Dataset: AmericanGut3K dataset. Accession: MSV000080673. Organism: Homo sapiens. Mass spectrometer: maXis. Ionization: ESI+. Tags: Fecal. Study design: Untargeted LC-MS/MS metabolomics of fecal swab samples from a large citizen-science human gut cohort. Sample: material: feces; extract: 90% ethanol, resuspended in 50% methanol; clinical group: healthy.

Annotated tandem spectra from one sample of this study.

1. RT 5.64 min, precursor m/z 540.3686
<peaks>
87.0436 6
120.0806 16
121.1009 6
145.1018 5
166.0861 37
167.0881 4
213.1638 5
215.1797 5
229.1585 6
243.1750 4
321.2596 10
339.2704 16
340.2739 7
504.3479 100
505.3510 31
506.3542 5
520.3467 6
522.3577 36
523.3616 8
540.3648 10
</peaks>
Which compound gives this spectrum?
[M+H]+ of C33H49NO5: Phe-DCA, CC(CCC(=O)NC(Cc1ccccc1)C(=O)O)C1CCC2C3CCC4CC(O)CCC4(C)C3CC(O)C12C, or an isomer much like it. Class: Steroids and steroid derivatives. Confidence 0.92.
Peak formulas, by exact mass: 87.0436 C4H7O2+; 120.0806 C8H10N+; 121.1009 C9H13+; 145.1018 C11H13+; 166.0861 C9H12NO2+; 213.1638 C16H21+; 215.1797 C16H23+; 229.1585 C16H21O+; 504.3479 C33H46NO3+ loss of 2 H2O; 522.3577 C33H48NO4+ loss of H2O; 540.3648 precursor

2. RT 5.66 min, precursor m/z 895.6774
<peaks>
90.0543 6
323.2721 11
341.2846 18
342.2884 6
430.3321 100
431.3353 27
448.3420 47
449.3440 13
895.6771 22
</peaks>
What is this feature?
Ion formula C54H91N2O8+; adduct and structure open. Class: Steroids and steroid derivatives. Confidence 0.98.
Peak formulas, by exact mass: 90.0543 C3H8NO2+; 323.2721 C24H35+; 430.3321 C27H44NO3+; 448.3420 C27H46NO4+; 895.6771 precursor

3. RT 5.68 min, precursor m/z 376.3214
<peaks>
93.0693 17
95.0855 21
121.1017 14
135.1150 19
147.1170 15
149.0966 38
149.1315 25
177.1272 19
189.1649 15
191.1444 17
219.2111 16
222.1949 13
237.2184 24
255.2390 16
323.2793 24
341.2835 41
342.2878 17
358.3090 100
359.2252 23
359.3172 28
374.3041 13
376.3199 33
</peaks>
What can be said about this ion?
Ion formula C24H42NO2+; adduct and structure open. Confidence 0.98.
Peak formulas, by exact mass: 93.0693 C7H9+; 95.0855 C7H11+; 121.1017 C9H13+; 147.1170 C11H15+; 149.0966 C10H13O+; 149.1315 C11H17+; 177.1272 C12H17O+ loss of C12H25NO; 219.2111 C16H27+ loss of C8H15NO2; 341.2835 C24H37O+ loss of H2O + NH3; 358.3090 C24H40NO+ loss of H2O; 359.3172 C24H41NO+•; 376.3199 precursor
Candidates, with the chance of each: 0.39 CC(CCC(N)=O)C1CCC2C3CCC4CC(O)CCC4(C)C3CCC12C as [M+H]+; 0.08 CC(CCC=O)C1CCC2C3CC=C4CC(O)CCC4(C)C3CCC12C as [M+NH4]+; 0.05 CCC1C(=O)C2C3CCC(CCCN)C3(C)CCC2C2(C)CCC(O)CC12 as [M+H]+; 0.48 not listed

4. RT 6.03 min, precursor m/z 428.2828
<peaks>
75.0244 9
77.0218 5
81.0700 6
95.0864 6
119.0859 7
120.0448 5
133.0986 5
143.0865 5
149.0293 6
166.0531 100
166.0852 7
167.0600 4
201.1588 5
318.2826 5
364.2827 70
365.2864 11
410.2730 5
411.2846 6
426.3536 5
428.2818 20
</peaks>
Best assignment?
Likely formula C23H41NO4S ([M+H]+, ion C23H42NO4S+). Class: Carboxylic acids and derivatives. Confidence 0.92.
Peak formulas, by exact mass: 81.0700 C6H9+; 119.0859 C9H11+; 120.0448 C7H6NO+; 166.0531 C5H12NO3S+; 166.0852 C9H12NO2+; 364.2827 C22H38NO3+ loss of CH4OS; 428.2818 precursor

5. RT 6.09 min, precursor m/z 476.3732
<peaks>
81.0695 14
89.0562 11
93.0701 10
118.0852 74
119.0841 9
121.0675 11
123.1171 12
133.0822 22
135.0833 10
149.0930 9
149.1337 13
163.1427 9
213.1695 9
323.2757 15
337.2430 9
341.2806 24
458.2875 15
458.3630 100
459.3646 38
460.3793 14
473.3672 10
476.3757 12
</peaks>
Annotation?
Ion formula C29H50NO4+; adduct and structure open. Class: Steroids and steroid derivatives. Confidence 0.97.
Peak formulas, by exact mass: 81.0695 C6H9+; 93.0701 C7H9+; 118.0852 C5H12NO2+; 123.1171 C9H15+; 458.3630 C29H48NO3+ loss of H2O; 476.3757 precursor
